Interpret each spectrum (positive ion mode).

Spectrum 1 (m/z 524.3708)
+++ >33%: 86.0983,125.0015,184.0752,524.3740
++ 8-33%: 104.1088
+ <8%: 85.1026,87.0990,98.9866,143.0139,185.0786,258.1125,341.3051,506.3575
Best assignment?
Ion formula C26H55NO7P+; adduct and structure open. Class: Glycerophospholipids. Confidence 1.00. It comes off at 3.3 min.
Fragment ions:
  125.0015 C2H6O4P+
  524.3740 C26H55NO7P+ (precursor)

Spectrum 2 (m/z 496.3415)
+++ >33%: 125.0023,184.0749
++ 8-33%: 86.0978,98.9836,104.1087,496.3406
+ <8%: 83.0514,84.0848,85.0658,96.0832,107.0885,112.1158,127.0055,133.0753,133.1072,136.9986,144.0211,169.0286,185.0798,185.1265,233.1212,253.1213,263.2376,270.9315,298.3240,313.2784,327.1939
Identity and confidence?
[M]+ of C24H51NO7P. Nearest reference: LPC 16:0; the fit is partial. Class: lysophosphatidylcholine. It comes off at 2.9 min.
Fragment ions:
  86.0978 C5H12N+
  98.9836 H4O4P+
  104.1087 C5H14NO+
  496.3406 C24H51NO7P+ (precursor)

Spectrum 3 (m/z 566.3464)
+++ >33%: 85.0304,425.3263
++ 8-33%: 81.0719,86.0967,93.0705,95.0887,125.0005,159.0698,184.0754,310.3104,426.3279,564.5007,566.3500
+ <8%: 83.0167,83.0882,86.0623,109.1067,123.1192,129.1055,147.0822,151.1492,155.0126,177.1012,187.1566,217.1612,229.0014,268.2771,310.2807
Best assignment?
Ion formula C27H53NO9P+; adduct and structure open. Class: Glycerophospholipids. Confidence 0.95. It comes off at 3.4 min.
Fragment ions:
  86.0967 C5H12N+
  93.0705 C7H9+
  125.0005 C2H6O4P+
  147.0822 C10H11O+
  151.1492 C11H19+
  310.3104 C20H40NO+
  425.3263 C25H45O5+
  566.3500 C27H53NO9P+ (precursor)

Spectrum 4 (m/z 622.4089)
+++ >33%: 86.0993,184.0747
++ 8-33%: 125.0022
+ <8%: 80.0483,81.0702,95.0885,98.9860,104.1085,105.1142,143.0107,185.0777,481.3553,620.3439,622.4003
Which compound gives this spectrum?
C31H61NO9P+; most likely C31H61NO9P as [M]+. No structure assigned. Class: Glycerophospholipids. Confidence 0.92. It comes off at 3.5 min.
Fragment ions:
  104.1085 C5H14NO+

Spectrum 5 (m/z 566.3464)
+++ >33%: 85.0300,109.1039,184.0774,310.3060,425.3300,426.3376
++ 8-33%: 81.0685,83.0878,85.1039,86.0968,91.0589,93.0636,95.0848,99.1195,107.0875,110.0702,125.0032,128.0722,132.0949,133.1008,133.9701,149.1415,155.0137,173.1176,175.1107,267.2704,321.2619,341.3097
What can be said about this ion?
Ion formula C27H53NO9P+; adduct and structure open. Class: Glycerophospholipids. Confidence 0.95. It comes off at 3.4 min.
Fragment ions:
  81.0685 C6H9+
  85.0300 C4H5O2+
  86.0968 C5H12N+
  95.0848 C7H11+
  128.0722 C6H10NO2+
  133.1008 C10H13+
  173.1176 C9H17O3+
  175.1107 C12H15O+
  184.0774 C12H10NO+
  267.2704 C18H35O+
  321.2619 C17H37O5+
  425.3300 C25H45O5+
  426.3376 C21H49NO5P+

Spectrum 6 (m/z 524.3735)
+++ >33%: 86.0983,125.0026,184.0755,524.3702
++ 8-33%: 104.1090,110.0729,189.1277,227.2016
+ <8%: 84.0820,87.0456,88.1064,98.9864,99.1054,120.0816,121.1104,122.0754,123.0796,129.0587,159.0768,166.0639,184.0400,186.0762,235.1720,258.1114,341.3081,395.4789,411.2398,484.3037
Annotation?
Ion formula C26H55NO7P+; adduct and structure open. Class: Glycerophospholipids. Confidence 1.00. It comes off at 2.6 min.
Fragment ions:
  84.0820 C5H10N+
  87.0456 C4H7O2+
  120.0816 C8H10N+
  123.0796 C8H11O+
  184.0755 C12H10NO+
  186.0762 C8H12NO4+
  189.1277 C13H17O+
  227.2016 C14H27O2+
  524.3702 C26H55NO7P+ (precursor)

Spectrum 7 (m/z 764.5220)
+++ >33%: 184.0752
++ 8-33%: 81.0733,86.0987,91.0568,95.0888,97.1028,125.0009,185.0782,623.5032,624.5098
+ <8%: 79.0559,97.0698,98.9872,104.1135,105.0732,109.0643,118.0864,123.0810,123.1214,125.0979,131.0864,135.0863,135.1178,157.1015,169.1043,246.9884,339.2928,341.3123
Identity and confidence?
Ion formula C43H75NO8P+; adduct and structure open. Class: Glycerophospholipids. Confidence 0.98. It comes off at 4.4 min.
Fragment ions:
  79.0559 C6H7+
  97.1028 C7H13+
  109.0643 C7H9O+
  118.0864 C5H12NO2+
  123.0810 C8H11O+
  125.0009 C2H6O4P+
  131.0864 C10H11+
  135.1178 C10H15+
  157.1015 C12H13+
  623.5032 C41H67O4+
  624.5098 C37H71NO4P+

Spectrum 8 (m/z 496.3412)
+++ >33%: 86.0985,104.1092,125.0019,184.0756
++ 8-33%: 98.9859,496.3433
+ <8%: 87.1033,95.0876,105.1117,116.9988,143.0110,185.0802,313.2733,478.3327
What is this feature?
C24H51NO7P, seen as [M]+: LPC 16:0. The spectrum gives chain length, not branching or attachment site. (lysophosphatidylcholine). It comes off at 3.0 min.
Fragment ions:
  98.9859 H4O4P+
  184.0756 C12H10NO+
  313.2733 C19H37O3+
  478.3327 C24H49NO6P+ (loss of H2O)
  496.3433 C24H51NO7P+ (precursor)

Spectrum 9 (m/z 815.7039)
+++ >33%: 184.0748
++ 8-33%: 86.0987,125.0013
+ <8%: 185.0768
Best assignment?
Level 3: SM 42:1;O2 | C47H95N2O6P | [M+H]+. It comes off at 4.8 min.
Fragment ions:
  125.0013 C2H6O4P+

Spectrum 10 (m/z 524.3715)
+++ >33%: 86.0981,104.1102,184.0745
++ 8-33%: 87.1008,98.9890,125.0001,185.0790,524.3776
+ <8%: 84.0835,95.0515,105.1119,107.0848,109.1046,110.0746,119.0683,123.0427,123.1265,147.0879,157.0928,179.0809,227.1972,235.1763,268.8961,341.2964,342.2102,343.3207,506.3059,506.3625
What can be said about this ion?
Ion formula C26H55NO7P+; adduct and structure open. Class: Glycerophospholipids. Confidence 1.00. It comes off at 2.6 min.
Fragment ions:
  86.0981 C5H12N+
  107.0848 C8H11+
  125.0001 C2H6O4P+
  343.3207 C21H43O3+
  506.3625 C26H53NO6P+ (loss of H2O)
  524.3776 C26H55NO7P+ (precursor)

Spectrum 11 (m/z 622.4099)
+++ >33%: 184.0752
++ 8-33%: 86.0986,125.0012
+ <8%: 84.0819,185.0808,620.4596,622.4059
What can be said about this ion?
C31H61NO9P+; most likely C31H61NO9P as [M]+. No structure assigned. Class: Glycerophospholipids. Confidence 0.93. It comes off at 3.4 min.
Fragment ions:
  125.0012 C2H6O4P+
  622.4059 C31H61NO9P+ (precursor)

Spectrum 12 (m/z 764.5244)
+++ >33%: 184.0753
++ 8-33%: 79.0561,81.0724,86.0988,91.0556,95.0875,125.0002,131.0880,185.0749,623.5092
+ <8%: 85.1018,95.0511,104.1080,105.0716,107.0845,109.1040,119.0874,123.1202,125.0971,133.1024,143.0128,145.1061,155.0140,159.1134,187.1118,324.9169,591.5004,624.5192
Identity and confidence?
Ion formula C43H75NO8P+; adduct and structure open. Class: Glycerophospholipids. Confidence 1.00. It comes off at 4.6 min.
Fragment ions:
  91.0556 C7H7+
  104.1080 C5H14NO+
  105.0716 C8H9+
  125.0002 C2H6O4P+
  133.1024 C10H13+
  623.5092 C41H67O4+

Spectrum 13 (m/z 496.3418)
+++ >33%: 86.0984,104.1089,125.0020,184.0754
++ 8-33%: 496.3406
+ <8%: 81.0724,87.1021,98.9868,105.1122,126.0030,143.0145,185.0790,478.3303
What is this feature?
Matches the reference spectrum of LPC 16:0: C24H51NO7P, ion [M]+. Branching and the place of the chain on the backbone are not determined. Compound class: lysophosphatidylcholine. It comes off at 3.0 min.
Fragment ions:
  478.3303 C24H49NO6P+ (loss of H2O)
  496.3406 C24H51NO7P+ (precursor)

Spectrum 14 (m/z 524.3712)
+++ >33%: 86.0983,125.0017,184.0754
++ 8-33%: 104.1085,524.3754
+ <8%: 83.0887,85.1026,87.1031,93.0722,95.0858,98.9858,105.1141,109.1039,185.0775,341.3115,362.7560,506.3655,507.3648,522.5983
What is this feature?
Lipid: LPC 18:0 (C26H54NO7P, [M+H]+). The spectrum gives chain length, not branching or attachment site. It comes off at 3.2 min.
Fragment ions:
  98.9858 H4O4P+
  104.1085 C5H14NO+
  506.3655 C26H53NO6P+ (loss of H2O)
  524.3754 C26H55NO7P+ (precursor)

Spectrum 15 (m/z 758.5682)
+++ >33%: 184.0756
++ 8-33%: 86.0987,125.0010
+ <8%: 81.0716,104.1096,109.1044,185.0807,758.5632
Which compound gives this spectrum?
Lipid: PC 34:2 (C42H80NO8P, [M+H]+). Sum composition; the individual chains are not resolved. It comes off at 4.9 min.
Fragment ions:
  125.0010 C2H6O4P+
  184.0756 C12H10NO+
  758.5632 C42H81NO8P+ (precursor)

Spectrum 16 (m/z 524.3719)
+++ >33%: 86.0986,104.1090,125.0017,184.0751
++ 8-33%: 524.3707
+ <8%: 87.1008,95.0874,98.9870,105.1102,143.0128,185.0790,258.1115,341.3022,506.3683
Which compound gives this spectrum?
Ion formula C26H55NO7P+; adduct and structure open. Class: Glycerophospholipids. Confidence 1.00. It comes off at 3.3 min.

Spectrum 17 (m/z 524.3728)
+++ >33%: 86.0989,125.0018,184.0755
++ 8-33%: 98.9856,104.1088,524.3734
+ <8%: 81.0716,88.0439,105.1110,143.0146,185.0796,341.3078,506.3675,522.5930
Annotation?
Ion formula C26H55NO7P+; adduct and structure open. Class: Glycerophospholipids. Confidence 1.00. It comes off at 3.3 min.
Fragment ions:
  98.9856 H4O4P+
  184.0755 C12H10NO+
  524.3734 C26H55NO7P+ (precursor)

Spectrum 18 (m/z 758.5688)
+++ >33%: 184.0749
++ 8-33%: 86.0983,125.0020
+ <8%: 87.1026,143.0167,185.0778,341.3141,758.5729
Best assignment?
[M+H]+ of PC 34:2, C42H80NO8P (rule-based lipid annotation). It comes off at 4.9 min.

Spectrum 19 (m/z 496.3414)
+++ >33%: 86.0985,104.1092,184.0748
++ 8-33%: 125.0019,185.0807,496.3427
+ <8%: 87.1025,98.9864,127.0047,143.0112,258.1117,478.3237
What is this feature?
[M]+ of LPC 16:0, C24H51NO7P; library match, given at the level the spectrum supports. Belongs to lysophosphatidylcholine. It comes off at 3.0 min.

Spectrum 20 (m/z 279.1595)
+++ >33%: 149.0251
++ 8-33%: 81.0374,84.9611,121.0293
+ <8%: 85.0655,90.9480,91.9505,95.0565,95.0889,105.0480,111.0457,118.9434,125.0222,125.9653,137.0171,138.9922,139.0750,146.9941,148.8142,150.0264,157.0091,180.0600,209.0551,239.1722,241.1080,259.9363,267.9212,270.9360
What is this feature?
C16H23O4+; most likely C16H22O4 as [M+H]+. No structure assigned. Class: Benzene and substituted derivatives. Confidence 0.91. It comes off at 1.8 min.
Fragment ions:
  85.0655 C5H9O+
  121.0293 C7H5O2+
  139.0750 C8H11O2+
  149.0251 C8H5O3+

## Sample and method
Organisms in the study include: Mus musculus, Trypanosoma cruzi
Acquired on: maXis
Data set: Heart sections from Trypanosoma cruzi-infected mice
